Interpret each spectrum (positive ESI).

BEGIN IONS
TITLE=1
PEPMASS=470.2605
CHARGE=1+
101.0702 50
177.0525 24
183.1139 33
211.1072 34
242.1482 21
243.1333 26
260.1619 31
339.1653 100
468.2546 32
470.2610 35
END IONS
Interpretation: C21H36N5O7+; most likely C21H35N5O7 as [M+H]+. No structure assigned. Class: Polypeptides. It comes off at 166 s.
Ranked candidates for C21H35N5O7 [M+H]+: CC(C)CC(NC(=O)C(CCC(N)=O)NC(=O)C(NC(=O)C1CCC(=O)N1)C(C)C)C(=O)O (in silico): 0.12 | CCC(C)C(NC(=O)C(CCC(N)=O)NC(=O)C(NC(=O)C1CCC(=O)N1)C(C)C)C(=O)O (in silico): 0.07 | other: 0.81
Peak formulas, by exact mass: m/z 339.1653 C15H23N4O5+ | m/z 243.1333 C11H19N2O4+ | m/z 211.1072 C10H15N2O3+ | m/z 177.0525 C8H7N3O2+• | m/z 101.0702 C4H9N2O+

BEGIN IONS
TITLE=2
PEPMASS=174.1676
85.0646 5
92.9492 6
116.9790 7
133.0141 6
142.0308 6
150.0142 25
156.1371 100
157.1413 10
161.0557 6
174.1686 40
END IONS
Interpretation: No confident match or formula. It comes off at 44 s.

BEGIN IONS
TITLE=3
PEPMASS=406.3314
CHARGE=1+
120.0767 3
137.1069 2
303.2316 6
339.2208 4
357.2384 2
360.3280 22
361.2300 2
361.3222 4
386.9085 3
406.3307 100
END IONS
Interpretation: The ion is C25H44NO3+. It comes off at 455 s.
Peak formulas, by exact mass: m/z 406.3307 precursor | m/z 360.3280 C24H42NO+ | m/z 303.2316 C20H31O2+

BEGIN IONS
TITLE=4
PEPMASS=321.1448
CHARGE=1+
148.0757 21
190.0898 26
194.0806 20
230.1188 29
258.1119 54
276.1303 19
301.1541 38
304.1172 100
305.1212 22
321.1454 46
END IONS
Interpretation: The ion is C16H21N2O5+. It comes off at 194 s.
Peak formulas, by exact mass: m/z 321.1454 precursor | m/z 304.1172 C16H18NO5+ | m/z 258.1119 C15H16NO3+ | m/z 230.1188 C14H16NO2+ | m/z 194.0806 C10H12NO3+ | m/z 148.0757 C9H10NO+

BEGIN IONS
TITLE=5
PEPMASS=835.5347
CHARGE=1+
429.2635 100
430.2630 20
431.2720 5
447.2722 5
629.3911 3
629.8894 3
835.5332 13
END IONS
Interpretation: The ion is C48H76NaO10+. Class: Steroids and steroid derivatives. It comes off at 256 s.

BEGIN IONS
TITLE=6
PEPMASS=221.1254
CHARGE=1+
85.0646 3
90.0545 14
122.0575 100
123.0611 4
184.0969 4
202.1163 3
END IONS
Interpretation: The ion is C10H18N2NaO2+. It comes off at 32 s.
Peak formulas, by exact mass: m/z 122.0575 C5H9NNaO+ | m/z 90.0545 C3H8NO2+

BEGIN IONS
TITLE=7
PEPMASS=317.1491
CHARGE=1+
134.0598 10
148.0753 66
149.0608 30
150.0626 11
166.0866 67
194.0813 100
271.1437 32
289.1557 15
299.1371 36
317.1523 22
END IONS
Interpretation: The ion is C17H21N2O4+. It comes off at 195 s.
Peak formulas, by exact mass: m/z 317.1523 precursor | m/z 289.1557 C16H21N2O3+ | m/z 271.1437 C16H19N2O2+ | m/z 194.0813 C10H12NO3+ | m/z 166.0866 C9H12NO2+ | m/z 149.0608 C9H9O2+ | m/z 148.0753 C9H10NO+ | m/z 134.0598 C8H8NO+

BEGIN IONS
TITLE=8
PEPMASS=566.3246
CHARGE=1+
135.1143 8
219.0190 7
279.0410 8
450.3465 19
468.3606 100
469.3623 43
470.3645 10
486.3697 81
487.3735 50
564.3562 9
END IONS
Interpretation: C29H48N3O6S+; most likely C29H47N3O6S as [M+H]+. No structure assigned. Class: Steroids and steroid derivatives. It comes off at 231 s.
Ranked candidates for C29H47N3O6S [M+H]+: CC(CCC(=O)NCCc1cnc[nH]1)C1CCC2C3C(O)CC4CC(OS(=O)(=O)O)CCC4(C)C3CCC12C (in silico): 0.07 | CC(CCC(=O)NCCc1cnc[nH]1)C1CCC2C3CCC4CC(OS(=O)(=O)O)CCC4(C)C3CC(O)C12C (in silico): 0.06 | CC(CCC(=O)NCCc1cnc[nH]1)C1CCC2C3C(OS(=O)(=O)O)CC4CC(O)CCC4(C)C3CCC12C (in silico): 0.04 | other: 0.83
Peak formulas, by exact mass: m/z 486.3697 C29H48N3O3+ | m/z 468.3606 C29H46N3O2+ | m/z 450.3465 C26H46N2O4+•

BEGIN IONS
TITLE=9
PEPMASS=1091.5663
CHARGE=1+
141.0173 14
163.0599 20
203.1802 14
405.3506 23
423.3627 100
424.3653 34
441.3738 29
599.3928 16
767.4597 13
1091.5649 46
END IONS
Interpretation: C53H87O23+; most likely C53H86O23 as [M+H]+. No structure assigned. It comes off at 230 s.
Ranked candidates for C53H86O23 [M+H]+: CC1(C)CC(OC2OCC(O)C(O)C2O)C2(C)CCC3(C)C(=CCC4C5(C)CCC(OC6OC(C(=O)O)C(O)C(O)C6OC6OC(CO)C(O)C(O)C6OC6OC(CO)C(O)C(O)C6O)C(C)(CO)C5CCC43C)C2C1 (in silico): 0.09 | CC1(C)CC2C3=CCC4C5(C)CCC(OC6OC(C(=O)O)C(O)C(O)C6OC6OC(CO)C(O)C(O)C6OC6OC(CO)C(O)C(O)C6O)C(C)(CO)C5CCC4(C)C3(C)CCC2(C)CC1OC1OCC(O)C(O)C1O: 0.08 | other: 0.83
Peak formulas, by exact mass: m/z 1091.5649 precursor | m/z 767.4597 C41H67O13+ | m/z 441.3738 C30H49O2+ | m/z 423.3627 C30H47O+ | m/z 405.3506 C30H45+ | m/z 203.1802 C15H23+ | m/z 163.0599 C6H11O5+

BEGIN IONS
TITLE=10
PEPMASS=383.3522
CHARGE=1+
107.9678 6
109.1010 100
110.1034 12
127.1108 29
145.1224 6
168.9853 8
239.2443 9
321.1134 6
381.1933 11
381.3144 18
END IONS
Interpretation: The ion is C24H47O3+. It comes off at 461 s.
Peak formulas, by exact mass: m/z 145.1224 C8H17O2+ | m/z 109.1010 C8H13+

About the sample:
Organism or sample type: Homo sapiens
MS platform: impact
Clinical group: healthy
Extract: ethanol-water (9:1)
Method: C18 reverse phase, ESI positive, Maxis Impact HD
Time: day 18
Material: feces
Title: Malawi Legume Study
